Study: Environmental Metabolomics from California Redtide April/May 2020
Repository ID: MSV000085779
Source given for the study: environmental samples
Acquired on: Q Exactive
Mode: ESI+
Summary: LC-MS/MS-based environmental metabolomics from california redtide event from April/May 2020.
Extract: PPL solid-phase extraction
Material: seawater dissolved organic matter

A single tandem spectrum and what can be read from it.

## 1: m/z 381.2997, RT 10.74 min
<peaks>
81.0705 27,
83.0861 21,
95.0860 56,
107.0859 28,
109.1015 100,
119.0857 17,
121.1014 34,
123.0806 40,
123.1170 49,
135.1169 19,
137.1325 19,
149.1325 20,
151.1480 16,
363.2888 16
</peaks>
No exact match. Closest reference: S-Methoprene, COC(C)(C)CCCC(C)C=CC=C(C)CC(=O)OC(C)C ([M+H]+ 311.2581), shifted by +70.0419 (+C4H6O). That gives C23H40O4 ([M+H]+). Treat the relationship as a lead only.
Peak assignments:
- 149.1325 C11H17+
- 137.1325 C10H17+
- 123.1170 C9H15+
- 109.1015 C8H13+
- 107.0859 C8H11+
- 95.0860 C7H11+
- 83.0861 C6H11+
- 81.0705 C6H9+
